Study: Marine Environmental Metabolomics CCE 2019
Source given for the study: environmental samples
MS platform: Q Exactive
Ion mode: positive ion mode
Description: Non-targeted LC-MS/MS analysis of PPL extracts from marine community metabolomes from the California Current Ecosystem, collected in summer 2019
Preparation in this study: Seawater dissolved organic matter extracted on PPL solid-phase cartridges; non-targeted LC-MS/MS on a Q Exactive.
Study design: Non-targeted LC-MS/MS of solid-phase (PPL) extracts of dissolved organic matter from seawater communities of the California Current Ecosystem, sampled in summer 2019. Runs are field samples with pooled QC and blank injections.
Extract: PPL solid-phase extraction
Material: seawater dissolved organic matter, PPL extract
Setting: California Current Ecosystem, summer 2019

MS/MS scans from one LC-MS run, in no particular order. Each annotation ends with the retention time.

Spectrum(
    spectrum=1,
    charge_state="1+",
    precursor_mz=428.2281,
    peak_list=[(241.123, 49), (259.133, 43), (273.149, 54), (287.128, 41), (301.144, 68, "C18H21O4+"), (315.159, 41, "C19H23O4+"), (319.154, 62, "C18H23O5+"), (329.139, 52, "C19H21O5+ (loss of C2H13NO3)"), (333.170, 70, "C19H25O5+ (loss of C2H9NO3)"), (347.149, 51, "C19H23O6+ (loss of C2H11NO2)"), (361.165, 77, "C20H25O6+ (loss of CH9NO2)"), (379.137, 57), (379.176, 100, "C20H27O7+ (loss of CH7NO)"), (393.192, 49, "C21H29O7+ (loss of H2O + NH3)")]
)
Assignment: Likely formula C21H30O8 ([M+NH4]+, ion C21H34NO8+). RT = 8.6 min

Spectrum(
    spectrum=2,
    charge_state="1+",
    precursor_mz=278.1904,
    peak_list=[(84.081, 8, "C5H10N+"), (91.055, 32, "C7H7+ benzyl/tropylium"), (105.070, 27, "C8H9+"), (117.070, 24, "C9H9+"), (129.070, 3, "C10H9+"), (155.086, 8, "C12H11+"), (178.078, 3), (179.086, 4, "C14H11+ (loss of C6H13N)"), (191.086, 14, "C15H11+ (loss of C5H13N)"), (204.093, 2), (205.101, 7, "C16H13+ from *C=C1c2ccccc2CCc2ccccc21"), (218.109, 8, "C17H14+•"), (233.132, 44, "C18H17+ (loss of C2H7N)"), (278.190, 100, "C20H24N+ precursor")]
)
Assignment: C20H23N, seen as [M+H]+. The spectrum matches Amitriptyline, CN(C)CCC=C1c2ccccc2CCc2ccccc21 (MSI level 2). Compound class: Dibenzocycloheptenes. RT = 7.5 min

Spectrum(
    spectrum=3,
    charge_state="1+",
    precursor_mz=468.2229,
    peak_list=[(295.133, 52), (299.128, 52), (313.144, 73), (327.160, 45, "C20H23O4+"), (331.154, 48, "C19H23O5+"), (341.139, 75, "C20H21O5+"), (355.154, 51, "C21H23O5+"), (359.150, 63, "C20H23O6+"), (373.165, 84, "C21H25O6+ (loss of C2H9NO3)"), (391.177, 48, "C21H27O7+ (loss of C2H7NO2)"), (401.158, 73), (419.172, 100, "C22H27O8+ (loss of CH7NO)"), (433.182, 75), (451.197, 57, "C23H31O9+ (loss of NH3)")]
)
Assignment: Likely formula C23H30O9 ([M+NH4]+, ion C23H34NO9+). RT = 8.0 min

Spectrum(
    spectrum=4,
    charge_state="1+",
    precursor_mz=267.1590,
    peak_list=[(93.070, 13, "C7H9+"), (95.086, 10, "C7H11+"), (97.065, 28, "C6H9O+"), (123.081, 13, "C8H11O+"), (129.091, 11), (151.076, 13, "C9H11O2+"), (151.112, 16, "C10H15O+"), (165.091, 62, "C10H13O2+"), (189.127, 21, "C13H17O+ (loss of C2H6O3)"), (193.122, 33, "C12H17O2+ (loss of C3H6O2)"), (207.138, 100, "C13H19O2+ (loss of C2H4O2)"), (217.122, 52, "C14H17O2+ (loss of CH6O2)"), (235.133, 94, "C14H19O3+ (loss of CH4O)"), (267.159, 93, "C15H23O4+ precursor")]
)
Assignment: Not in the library, but it fragments like Methyl jasmonate (CCC=CCC1C(=O)CCC1CC(=O)OC) offset by +42.0106 = +C2H2O. So [M+H]+ of C15H22O4. The link is tentative. RT = 7.8 min

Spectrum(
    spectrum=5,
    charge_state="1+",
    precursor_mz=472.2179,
    peak_list=[(243.102, 48, "C15H15O3+"), (257.117, 52), (285.113, 64), (303.123, 65), (313.107, 49), (317.139, 81), (331.118, 54), (345.134, 94, "C19H21O6+"), (363.145, 68, "C19H23O7+"), (377.160, 90, "C20H25O7+ (loss of C2H9NO3)"), (391.136, 71), (405.150, 69), (423.166, 100, "C21H27O9+ (loss of CH7NO)"), (437.178, 62)]
)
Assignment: Likely formula C22H30O10 ([M+NH4]+, ion C22H34NO10+). RT = 7.8 min

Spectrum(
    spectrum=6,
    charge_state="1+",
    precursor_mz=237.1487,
    peak_list=[(131.086, 4, "C10H11+"), (133.101, 3, "C10H13+"), (149.096, 3, "C10H13O+ (loss of C4H8O2)"), (159.117, 59, "C12H15+ (loss of C2H6O3)"), (177.091, 4, "C11H13O2+ (loss of C3H8O)"), (177.127, 15, "C12H17O+ (loss of C2H4O2)"), (205.122, 100, "C13H17O2+ (loss of CH4O)"), (237.148, 5, "C14H21O3+ precursor")]
)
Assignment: Level 3: related to the [M+H]+ ion of Methyl jasmonate, CCC=CCC1C(=O)CCC1CC(=O)OC, with +C (+12.0000 Da). So [M+H]+ of C14H20O3. The link is tentative. RT = 8.8 min

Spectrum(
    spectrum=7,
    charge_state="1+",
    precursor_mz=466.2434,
    peak_list=[(119.086, 40, "C9H11+"), (283.166, 40), (297.149, 40), (311.164, 46), (339.160, 76, "C21H23O4+"), (353.175, 59, "C22H25O4+"), (357.135, 39), (357.171, 47, "C21H25O5+"), (371.186, 76, "C22H27O5+ (loss of C2H9NO3)"), (399.183, 100, "C23H27O6+ (loss of CH9NO2)"), (417.150, 40), (417.199, 85), (431.211, 58), (449.228, 51)]
)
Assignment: Likely formula C24H32O8 ([M+NH4]+, ion C24H36NO8+). RT = 8.8 min

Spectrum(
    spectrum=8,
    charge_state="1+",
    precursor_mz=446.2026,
    peak_list=[(231.102, 55, "C14H15O3+"), (259.097, 65), (273.112, 51), (287.092, 52), (291.123, 64), (305.102, 57), (319.118, 100, "C17H19O6+"), (333.134, 52, "C18H21O6+"), (337.128, 76, "C17H21O7+"), (351.144, 78), (365.123, 61, "C18H21O8+ (loss of C2H11NO2)"), (379.136, 72), (397.149, 76), (411.164, 56)]
)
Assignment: Likely formula C20H28O10 ([M+NH4]+, ion C20H32NO10+). RT = 7.2 min

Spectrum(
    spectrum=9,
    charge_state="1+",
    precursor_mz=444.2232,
    peak_list=[(257.118, 75), (275.128, 63), (285.113, 66), (289.144, 64), (299.129, 63, "C18H19O4+"), (303.123, 69), (317.139, 100, "C18H21O5+"), (335.112, 56), (335.150, 88, "C18H23O6+"), (345.134, 76, "C19H21O6+ (loss of C2H13NO3)"), (349.165, 82, "C19H25O6+ (loss of C2H9NO3)"), (363.144, 74, "C19H23O7+ (loss of C2H11NO2)"), (377.160, 97, "C20H25O7+ (loss of CH9NO2)"), (395.171, 91, "C20H27O8+ (loss of CH7NO)")]
)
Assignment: Likely formula C21H30O9 ([M+NH4]+, ion C21H34NO9+). RT = 8.3 min

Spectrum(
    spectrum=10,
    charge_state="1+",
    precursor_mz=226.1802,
    peak_list=[(83.086, 2, "C6H11+"), (95.086, 2), (110.097, 4, "C7H12N+"), (138.091, 4, "C8H12NO+ (loss of C5H12O)"), (165.127, 2), (180.175, 14, "C12H22N+ (loss of CH2O2)"), (198.185, 2, "C12H24NO+ (loss of CO)"), (208.170, 48, "C13H22NO+ (loss of H2O)"), (226.180, 100, "C13H24NO2+ precursor")]
)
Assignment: Likely formula C13H23NO2 ([M+H]+, ion C13H24NO2+). RT = 7.5 min

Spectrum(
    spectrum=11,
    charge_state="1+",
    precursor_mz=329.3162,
    peak_list=[(107.050, 3, "C7H7O+"), (128.144, 18, "C8H18N+"), (142.159, 35, "C9H20N+"), (167.071, 4), (170.154, 49, "C10H20NO+"), (173.096, 3), (177.091, 4), (188.165, 4, "C10H22NO2+"), (191.107, 5), (205.086, 4), (219.102, 5), (237.110, 3), (311.306, 3, "C19H39N2O+ (loss of H2O)"), (329.316, 100, "C19H41N2O2+ precursor")]
)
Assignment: Likely formula C19H40N2O2 ([M+H]+, ion C19H41N2O2+). RT = 7.3 min

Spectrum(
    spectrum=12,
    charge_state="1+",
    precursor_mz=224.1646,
    peak_list=[(136.076, 2), (150.091, 3, "C9H12NO+ (loss of C4H10O)"), (152.107, 4, "C9H14NO+ (loss of C4H8O)"), (163.099, 3), (164.107, 21, "C10H14NO+ (loss of C3H8O)"), (178.123, 4, "C11H16NO+ (loss of C2H6O)"), (206.154, 65, "C13H20NO+ (loss of H2O)"), (224.165, 100, "C13H22NO2+ precursor")]
)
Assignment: Likely formula C13H21NO2 ([M+H]+, ion C13H22NO2+). RT = 8.0 min

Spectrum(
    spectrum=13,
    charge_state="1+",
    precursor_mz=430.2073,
    peak_list=[(243.102, 55), (257.117, 51), (261.112, 54), (275.128, 62), (303.123, 92, "C17H19O5+"), (317.139, 54, "C18H21O5+"), (321.133, 64, "C17H21O6+"), (331.118, 49, "C18H19O6+ (loss of C2H13NO3)"), (335.149, 80, "C18H23O6+ (loss of C2H9NO3)"), (349.128, 53), (353.160, 57, "C18H25O7+ (loss of C2H7NO2)"), (363.144, 85), (381.155, 100, "C19H25O8+ (loss of CH7NO)"), (395.168, 53)]
)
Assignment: Likely formula C20H28O9 ([M+NH4]+, ion C20H32NO9+). RT = 7.5 min

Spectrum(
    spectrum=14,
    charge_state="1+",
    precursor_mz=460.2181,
    peak_list=[(245.117, 70, "C15H17O3+"), (273.112, 77), (287.128, 59), (291.123, 62), (305.139, 62), (315.123, 67, "C18H19O5+"), (333.133, 97, "C18H21O6+"), (347.150, 66, "C19H23O6+"), (351.144, 79, "C18H23O7+"), (361.128, 73, "C19H21O7+ (loss of C2H13NO3)"), (365.160, 100, "C19H25O7+ (loss of C2H9NO3)"), (379.139, 69), (393.155, 95, "C20H25O8+ (loss of CH9NO2)"), (411.169, 93)]
)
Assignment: Likely formula C21H30O10 ([M+NH4]+, ion C21H34NO10+). RT = 7.4 min

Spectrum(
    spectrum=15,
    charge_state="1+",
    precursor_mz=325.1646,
    peak_list=[(83.050, 17, "C5H7O+"), (97.065, 16, "C6H9O+"), (159.117, 14, "C12H15+"), (173.096, 16, "C12H13O+"), (187.112, 33, "C13H15O+"), (191.107, 18, "C12H15O2+"), (205.122, 47, "C13H17O2+"), (215.107, 31, "C14H15O2+"), (233.117, 100, "C14H17O3+ (loss of C3H8O3)"), (247.133, 23, "C15H19O3+ (loss of C2H6O3)"), (261.112, 16), (265.143, 93, "C15H21O4+ (loss of C2H4O2)"), (293.138, 22), (325.165, 35, "C17H25O6+ precursor")]
)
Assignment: Likely formula C17H24O6 ([M+H]+, ion C17H25O6+). RT = 7.9 min

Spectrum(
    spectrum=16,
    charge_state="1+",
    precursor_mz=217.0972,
    peak_list=[(157.076, 11, "C10H9N2+ (loss of C2H4O2)"), (159.092, 10, "C10H11N2+ (loss of C2H2O2)"), (175.087, 83, "C10H11N2O+ (loss of C2H2O)"), (203.082, 18, "C11H11N2O2+ (loss of CH2)"), (217.097, 100, "C12H13N2O2+ precursor")]
)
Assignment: Likely formula C12H12N2O2 ([M+H]+, ion C12H13N2O2+). Class: Diazanaphthalenes. RT = 7.5 min

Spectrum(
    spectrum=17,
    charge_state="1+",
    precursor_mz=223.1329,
    peak_list=[(93.070, 4, "C7H9+"), (107.086, 11, "C8H11+"), (119.086, 3), (121.065, 4), (121.101, 14, "C9H13+"), (135.081, 6, "C9H11O+ (loss of C4H8O2)"), (135.117, 51, "C10H15+ (loss of C3H4O3)"), (145.101, 17, "C11H13+ (loss of C2H6O3)"), (149.096, 6, "C10H13O+ (loss of C3H6O2)"), (163.076, 5, "C10H11O2+ (loss of C3H8O)"), (163.112, 86, "C11H15O+ (loss of C2H4O2)"), (191.071, 3), (191.107, 100, "C12H15O2+ (loss of CH4O)"), (223.132, 9, "C13H19O3+ precursor")]
)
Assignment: Composition C13H19O3+; not identified further. RT = 8.5 min

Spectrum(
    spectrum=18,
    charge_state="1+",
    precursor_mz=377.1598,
    peak_list=[(81.071, 63, "C6H9+"), (107.050, 39, "C7H7O+"), (109.065, 39, "C7H9O+"), (119.050, 32, "C8H7O+"), (137.060, 100, "C8H9O2+"), (155.070, 39, "C8H11O3+"), (203.070, 54, "C12H11O3+"), (205.086, 38, "C12H13O3+"), (257.117, 33), (299.128, 31, "C18H19O4+ (loss of C2H6O3)"), (331.154, 44, "C19H23O5+ (loss of CH2O2)"), (345.135, 30, "C19H21O6+ (loss of CH4O)"), (359.149, 91), (377.160, 77, "C20H25O7+ precursor")]
)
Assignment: Composition C20H25O7+; not identified further. Possibly formed in the source. RT = 7.3 min

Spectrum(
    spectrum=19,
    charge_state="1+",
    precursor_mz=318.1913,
    peak_list=[(107.086, 5, "C8H11+"), (115.039, 3), (121.101, 4), (135.081, 3), (149.096, 10, "C10H13O+"), (167.107, 13, "C10H15O2+"), (177.091, 13), (181.122, 3), (195.102, 79), (205.086, 6, "C12H13O3+"), (209.117, 15, "C12H17O3+"), (237.112, 80, "C13H17O4+ (loss of C2H11NO2)"), (241.143, 4), (269.138, 100, "C14H21O5+ (loss of CH7NO)")]
)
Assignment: Likely formula C15H24O6 ([M+NH4]+, ion C15H28NO6+). RT = 9.0 min

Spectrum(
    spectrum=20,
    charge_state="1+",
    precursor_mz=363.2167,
    peak_list=[(115.076, 61, "C6H11O2+"), (143.070, 100, "C7H11O3+"), (149.096, 5, "C10H13O+"), (187.112, 5, "C13H15O+"), (203.143, 8, "C14H19O+"), (229.122, 5, "C15H17O2+"), (247.133, 7, "C15H19O3+"), (271.170, 5, "C18H23O2+ (loss of C3H8O3)"), (275.128, 12, "C16H19O4+ (loss of C5H12O)"), (285.149, 5, "C18H21O3+ (loss of C3H10O2)"), (313.181, 9, "C20H25O3+ (loss of CH6O2)"), (331.154, 5), (331.191, 15, "C20H27O4+ (loss of CH4O)"), (363.217, 41, "C21H31O5+ precursor")]
)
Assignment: Composition C21H31O5+; not identified further. RT = 8.5 min

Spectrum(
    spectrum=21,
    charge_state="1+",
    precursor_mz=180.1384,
    peak_list=[(93.070, 1), (110.060, 1, "C6H8NO+ (loss of C5H10)"), (111.068, 1), (124.076, 20, "C7H10NO+ (loss of C4H8)"), (136.076, 1, "C8H10NO+ (loss of C3H8)"), (137.084, 16, "C8H11NO+•"), (138.092, 2, "C8H12NO+ (loss of C3H6)"), (180.138, 100, "C11H18NO+ precursor")]
)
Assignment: Composition C11H18NO+; not identified further. RT = 8.7 min

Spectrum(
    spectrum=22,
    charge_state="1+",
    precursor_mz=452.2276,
    peak_list=[(211.148, 56, "C16H19+"), (253.159, 93, "C18H21O+"), (281.153, 91), (285.186, 70, "C19H25O2+"), (297.149, 57), (299.165, 72, "C19H23O3+"), (313.180, 100, "C20H25O3+"), (329.176, 62, "C20H25O4+"), (331.191, 52, "C20H27O4+"), (357.171, 65, "C21H25O5+ (loss of C2H9NO3)"), (385.166, 63, "C22H25O6+ (loss of CH9NO2)"), (403.178, 79, "C22H27O7+ (loss of CH7NO)"), (417.190, 66), (435.208, 63)]
)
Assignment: Likely formula C23H30O8 ([M+NH4]+, ion C23H34NO8+). Class: Prenol lipids. RT = 8.3 min

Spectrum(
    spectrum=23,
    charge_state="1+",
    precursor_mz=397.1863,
    peak_list=[(199.112, 61, "C14H15O+"), (203.107, 56, "C13H15O2+"), (217.122, 56, "C14H17O2+"), (227.107, 82), (231.102, 56, "C14H15O3+"), (231.138, 57, "C15H19O2+"), (241.123, 59), (245.117, 66, "C15H17O3+"), (259.133, 92, "C16H19O3+"), (273.113, 57), (287.128, 100, "C17H19O4+"), (305.139, 60, "C17H21O5+ (loss of C3H8O3)"), (319.155, 62, "C18H23O5+ (loss of C2H6O3)"), (347.150, 56, "C19H23O6+ (loss of CH6O2)")]
)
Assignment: Likely formula C20H28O8 ([M+H]+, ion C20H29O8+). RT = 8.2 min

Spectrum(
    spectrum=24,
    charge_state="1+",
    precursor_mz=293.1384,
    peak_list=[(97.065, 21, "C6H9O+"), (141.055, 38, "C7H9O3+"), (149.060, 17, "C9H9O2+"), (173.096, 16, "C12H13O+"), (187.112, 19, "C13H15O+"), (193.050, 18, "C10H9O4+"), (201.091, 27, "C13H13O2+ (loss of C3H8O3)"), (215.107, 75, "C14H15O2+ (loss of C2H6O3)"), (219.102, 23, "C13H15O3+ (loss of C3H6O2)"), (233.117, 69, "C14H17O3+ (loss of C2H4O2)"), (243.102, 84, "C15H15O3+ (loss of CH6O2)"), (261.112, 100, "C15H17O4+ (loss of CH4O)"), (275.128, 23, "C16H19O4+ (loss of H2O)"), (293.138, 31, "C16H21O5+ precursor")]
)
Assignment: Composition C16H21O5+; not identified further. RT = 8.2 min
